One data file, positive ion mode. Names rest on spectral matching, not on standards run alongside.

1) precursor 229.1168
84.0433 : 19 (C4H6NO+) | 86.0970 : 8 (C5H12N+)
96.0841 : 9 | 99.0430 : 11 (C5H7O2+)
99.0569 : 7 | 105.0404 : 8
114.0877 : 11 | 115.0559 : 6
116.0676 : 8 | 118.0858 : 50 (C5H12NO2+)
151.0776 : 8 | 155.1139 : 6
156.1207 : 7 | 158.9726 : 10
163.9664 : 9 | 165.1266 : 6
172.0383 : 6 | 176.1008 : 7
181.9522 : 7 | 183.1117 : 80 (C9H15N2O2+ loss of CH2O2)
183.1463 : 23 | 184.1103 : 15
188.9662 : 7 | 193.0791 : 6
207.0943 : 9 | 210.1032 : 9
210.1493 : 5 | 211.1045 : 12
212.1105 : 5 | 213.1221 : 8
229.1183 : 100 (C10H17N2O4+ precursor)
-> C10H17N2O4+; most likely C10H16N2O4 as [M+H]+. No structure assigned. Estimated probability 0.91. Elutes at 1.8 min.
Candidates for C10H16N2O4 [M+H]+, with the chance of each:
- Pyroglutamylvaline, CC(C)C(NC(=O)C1CCC(=O)N1)C(=O)O: 0.43
- something else: 0.57

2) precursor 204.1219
86.0972 : 9 (C5H12N+) | 91.0543 : 11 (C7H7+)
96.0861 : 8 | 107.0527 : 11
113.0941 : 7 | 121.0994 : 6
122.1055 : 8 | 128.0207 : 7
130.1255 : 7 | 132.1023 : 35 (C6H14NO2+ loss of C3H4O2)
135.1182 : 8 | 144.0488 : 9
157.0909 : 11 | 158.0491 : 8
158.1169 : 100 (C8H16NO2+ loss of CH2O2) | 159.1177 : 30
160.1025 : 7 | 163.0056 : 8
169.1020 : 6 | 169.1279 : 7
170.1195 : 9 | 173.0410 : 6
181.0390 : 10 | 181.0658 : 9
182.0728 : 9 | 184.0795 : 9
185.0924 : 7 | 185.1301 : 7
186.1108 : 24 (C9H16NO3+ loss of H2O) | 186.9467 : 7
187.1157 : 7 | 188.0737 : 7
188.1064 : 12 | 193.0534 : 10
194.0748 : 8 | 204.1207 : 19 (C9H18NO4+ precursor)
-> Composition C9H18NO4+; not identified further. Class: Carboxylic acids and derivatives. Estimated probability 0.99. Elutes at 2.6 min.

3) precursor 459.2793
87.0438 : 9 (C4H7O2+) | 89.0596 : 59 (C4H9O2+)
90.0605 : 6 | 107.0723 : 9
108.0790 : 6 | 109.0674 : 5
121.1627 : 5 | 131.0682 : 5
133.0851 : 96 (C6H13O3+) | 134.0876 : 7
145.0500 : 5 | 163.7983 : 5
175.0942 : 5 | 177.1112 : 48 (C8H17O4+)
178.1107 : 12 | 221.1368 : 22 (C10H21O5+)
226.9379 : 5 | 239.0852 : 17
239.1501 : 7 | 240.0905 : 20
241.0916 : 22 | 244.0115 : 5
246.1324 : 5 | 257.1337 : 5
263.0858 : 6 | 265.1600 : 10
283.1803 : 9 | 309.1892 : 10 (C14H29O7+)
356.2168 : 5 | 371.1122 : 6
371.2172 : 6 | 403.1647 : 6
415.2489 : 10 | 441.2362 : 6
457.2730 : 5 | 459.2790 : 100 (C20H43O11+ precursor)
-> Tentative: decaethylene glycol (C20H42O11, [M+H]+), C(COCCOCCOCCOCCOCCOCCOCCO)OCCOCCO, or a close isomer. Elutes at 2.7 min.

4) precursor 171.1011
79.0521 : 7 | 79.9187 : 4
81.0695 : 14 (C6H9+ loss of C3H6O3) | 83.0495 : 5 (C5H7O+ loss of C4H8O2)
83.0862 : 24 (C6H11+ loss of C3H4O3) | 91.0538 : 7 (C7H7+ loss of C2H8O3)
93.0669 : 8 | 97.1009 : 62 (C7H13+ loss of C2H2O3)
98.1063 : 8 | 101.0988 : 9
105.0681 : 4 | 107.0846 : 27 (C8H11+ loss of CH2O2 + H2O)
108.0982 : 4 | 125.0956 : 100 (C8H13O+ loss of CH2O2)
126.0988 : 8 | 135.0789 : 4 (C9H11O+ loss of 2 H2O)
143.1031 : 8 | 153.0921 : 8
153.1226 : 5 | 154.0933 : 9
155.1095 : 5 | 160.0625 : 5
166.1092 : 5 | 169.0609 : 4
171.0977 : 18
-> Composition C9H15O3+; not identified further. Estimated probability 1.00. Elutes at 3.2 min.
Candidates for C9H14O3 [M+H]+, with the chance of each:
- 3-butyl-3-methyloxolane-2,5-dione, CCCCC1(C)CC(=O)OC1=O: 0.06
- 4-butyloxane-2,6-dione, CCCCC1CC(=O)OC(=O)C1: 0.04
- something else: 0.90

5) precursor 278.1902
91.0549 : 7 (C7H7+) | 92.0564 : 1
105.0701 : 8 (C8H9+) | 106.0734 : 1
115.0570 : 1 | 117.0691 : 7 (C9H9+)
118.0722 : 2 | 129.0698 : 1 (C10H9+)
155.0847 : 3 (C12H11+) | 156.0864 : 1
178.0764 : 5 (C14H10+•) | 179.0837 : 5 (C14H11+ loss of C6H13N)
190.0769 : 2 | 191.0845 : 15 (C15H11+ loss of C5H13N)
192.0865 : 3 | 193.1014 : 1 (C15H13+ loss of C5H11N)
202.0789 : 2 | 203.0830 : 5
204.0921 : 3 (C16H12+•) | 205.1002 : 6 (C16H13+ loss of C4H11N)
206.1043 : 2 | 215.0872 : 1
216.0915 : 1 | 217.1010 : 2
218.1086 : 7 (C17H14+•) | 231.1077 : 1
233.1318 : 24 (C18H17+ loss of C2H7N) | 234.1355 : 4
249.1095 : 1 | 275.0101 : 1
278.1916 : 100 (C20H24N+ precursor)
-> Composition C20H24N+; not identified further. Estimated probability 1.00. Elutes at 4.3 min.

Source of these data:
Source: Homo sapiens
MS platform: maXis
Material: skin swab, ring finger
Method: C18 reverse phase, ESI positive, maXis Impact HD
Clinical group: healthy
Extract: ethanol-water (1:1)
Title: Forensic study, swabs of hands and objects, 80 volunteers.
